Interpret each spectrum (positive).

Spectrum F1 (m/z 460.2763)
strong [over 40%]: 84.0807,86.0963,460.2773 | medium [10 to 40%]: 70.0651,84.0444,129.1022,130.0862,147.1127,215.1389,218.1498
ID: C20H38N5O7+; most likely C20H37N5O7 as [M+H]+. No structure assigned. Likely class: Polypeptides. (p = 0.99). Observed at 1.2 min.
Possible structures for C20H37N5O7 [M+H]+ (probability): CC(C)CC(NC(=O)C(N)CCC(=O)O)C(=O)NC(C)C(=O)NC(CCCCN)C(=O)O (in silico), p=0.14; something else, p=0.86
Annotated peaks: m/z 460.2773 C20H38N5O7+ precursor; m/z 218.1498 C9H20N3O3+; m/z 215.1389 C10H19N2O3+; m/z 147.1127 C6H15N2O2+; m/z 130.0862 C6H12NO2+; m/z 129.1022 C6H13N2O+; m/z 86.0963 C5H12N+; m/z 84.0807 C5H10N+; m/z 84.0444 C4H6NO+; m/z 70.0651 C4H8N+

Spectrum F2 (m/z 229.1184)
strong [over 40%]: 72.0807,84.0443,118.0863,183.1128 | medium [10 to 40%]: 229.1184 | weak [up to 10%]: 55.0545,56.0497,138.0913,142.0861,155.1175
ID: Ion formula C10H17N2O4+; adduct and structure open. Likely class: Carboxylic acids and derivatives. (p = 1.00). Observed at 1.2 min.
Annotated peaks: m/z 229.1184 C10H17N2O4+ precursor; m/z 183.1128 C9H15N2O2+ (loss of CH2O2); m/z 138.0913 C8H12NO+ (loss of C2H5NO3); m/z 118.0863 C5H12NO2+; m/z 84.0443 C4H6NO+; m/z 72.0807 C4H10N+; m/z 55.0545 C4H7+

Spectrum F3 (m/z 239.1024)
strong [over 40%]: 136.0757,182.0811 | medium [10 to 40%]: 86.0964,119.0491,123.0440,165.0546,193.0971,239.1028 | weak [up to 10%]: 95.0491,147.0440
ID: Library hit: Gly-Tyr; C11H14N2O4; [M+H]+; c1cc(O)ccc1CC(NC(=O)CN)C(=O)O. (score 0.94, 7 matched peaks). Observed at 1.2 min.
Annotated peaks: m/z 239.1028 C11H15N2O4+ precursor; m/z 193.0971 C10H13N2O2+ (loss of CH2O2); m/z 182.0811 C9H12NO3+ (piece *NC(Cc1ccc(O)cc1)C(=O)O); m/z 165.0546 C9H9O3+ (piece *C(Cc1ccc(O)cc1)C(=O)O); m/z 147.0440 C9H7O2+ (loss of C2H8N2O2); m/z 136.0757 C8H10NO+ tyrosine immonium; m/z 123.0440 C7H7O2+; m/z 119.0491 C8H7O+

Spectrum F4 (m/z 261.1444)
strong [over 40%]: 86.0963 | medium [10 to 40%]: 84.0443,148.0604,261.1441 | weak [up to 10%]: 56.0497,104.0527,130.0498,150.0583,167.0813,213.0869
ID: Formula C11H20N2O5, ion [M+H]+. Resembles Leu-Glu (CC(C)CC(N)C(=O)NC(CCC(=O)O)C(=O)O) but not peak for peak; possibly an isomer. The spectrum does not separate it from Isoleucylglutamate (CCC(C)C(N)C(=O)NC(CCC(=O)O)C(=O)O). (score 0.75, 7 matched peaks). Observed at 1.2 min.
Annotated peaks: m/z 261.1441 C11H21N2O5+ precursor; m/z 148.0604 C5H10NO4+; m/z 130.0498 C5H8NO3+; m/z 86.0963 C5H12N+; m/z 84.0443 C4H6NO+

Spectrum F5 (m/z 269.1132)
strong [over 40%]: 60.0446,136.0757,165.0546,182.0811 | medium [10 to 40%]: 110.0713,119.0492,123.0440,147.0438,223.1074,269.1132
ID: Level 2: Ser-Tyr | C12H16N2O5 | [M+H]+ | C(Cc1ccc(O)cc1)(NC(=O)C(N)CO)C(=O)O. Compound class: Organic acids and derivatives > Carboxylic acids and derivatives. Observed at 1.2 min.
Annotated peaks: m/z 269.1132 C12H17N2O5+ precursor; m/z 223.1074 C11H15N2O3+ (loss of CH2O2); m/z 182.0811 C9H12NO3+ (piece *NC(Cc1ccc(O)cc1)C(=O)O); m/z 165.0546 C9H9O3+ (piece *C(Cc1ccc(O)cc1)C(=O)O); m/z 147.0438 C9H7O2+; m/z 136.0757 C8H10NO+ tyrosine immonium; m/z 123.0440 C7H7O2+; m/z 119.0492 C8H7O+; m/z 60.0446 C2H6NO+

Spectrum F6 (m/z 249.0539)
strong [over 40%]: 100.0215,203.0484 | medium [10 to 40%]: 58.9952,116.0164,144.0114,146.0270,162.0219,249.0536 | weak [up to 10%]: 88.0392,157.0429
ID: C8H13N2O5S+; most likely C8H12N2O5S as [M+H]+. No structure assigned. Likely class: Carboxylic acids and derivatives. (p = 0.99). Observed at 1.2 min.
Possible structures for C8H12N2O5S [M+H]+ (probability): CC1(C(=O)O)NC(C(=O)NCC(=O)O)CS1 (in silico), p=0.17; O=C(O)CNC(=O)C1CSCC(C(=O)O)N1 (in silico), p=0.03; something else, p=0.80
Annotated peaks: m/z 249.0536 C8H13N2O5S+ precursor; m/z 203.0484 C7H11N2O3S+ (loss of CH2O2); m/z 162.0219 C5H8NO3S+ (loss of C3H5NO2); m/z 157.0429 C6H9N2OS+ (loss of C2H4O4); m/z 146.0270 C5H8NO2S+; m/z 144.0114 C5H6NO2S+; m/z 116.0164 C4H6NOS+; m/z 100.0215 C4H6NS+; m/z 88.0392 C3H6NO2+; m/z 58.9952 C2H3S+

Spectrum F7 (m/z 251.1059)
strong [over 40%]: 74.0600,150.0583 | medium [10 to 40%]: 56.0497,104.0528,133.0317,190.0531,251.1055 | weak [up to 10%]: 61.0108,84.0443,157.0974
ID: [M+H]+ of Thr-Met (C9H18N2O4S); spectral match. CSCCC(NC(=O)C(N)C(C)O)C(=O)O Regioisomers cannot be ruled out by MS2. Observed at 1.2 min.
Annotated peaks: m/z 251.1055 C9H19N2O4S+ precursor; m/z 190.0531 C7H12NO3S+ (loss of C2H7NO); m/z 157.0974 C7H13N2O2+ (loss of C2H6O2S); m/z 150.0583 C5H12NO2S+ (piece *NC(CCSC)C(=O)O); m/z 133.0317 C5H9O2S+ (piece *C(CCSC)C(=O)O); m/z 104.0528 C4H10NS+; m/z 84.0443 C4H6NO+; m/z 74.0600 C3H8NO+; m/z 61.0108 C2H5S+; m/z 56.0497 C3H6N+

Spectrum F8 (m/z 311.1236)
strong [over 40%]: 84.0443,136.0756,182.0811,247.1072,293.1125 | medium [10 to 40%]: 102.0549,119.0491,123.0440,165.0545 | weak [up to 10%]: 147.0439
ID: Putatively alpha-Glutamyl-Tyrosine (C14H18N2O6, [M+H]+): NC(CCC(=O)O)C(=O)NC(Cc1ccc(O)cc1)C(=O)O. Belongs to Organic acids and derivatives > Carboxylic acids and derivatives. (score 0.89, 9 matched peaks). Observed at 1.3 min.
Annotated peaks: m/z 293.1125 C14H17N2O5+ (loss of H2O); m/z 247.1072 C13H15N2O3+ (loss of CH2O2 + H2O); m/z 182.0811 C9H12NO3+ (piece *NC(Cc1ccc(O)cc1)C(=O)O); m/z 165.0545 C9H9O3+ (piece *C(Cc1ccc(O)cc1)C(=O)O); m/z 136.0756 C8H10NO+ tyrosine immonium; m/z 102.0549 C4H8NO2+ (piece *C(N)CCC(=O)O); m/z 84.0443 C4H6NO+

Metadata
Species: Homo sapiens
Mass spectrometer: Q Exactive
Treatment: before Trikafta
Clinical group: cystic fibrosis
Study: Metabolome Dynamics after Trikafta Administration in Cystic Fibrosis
Keywords: Cystic fibrosis, TRIKAFTA
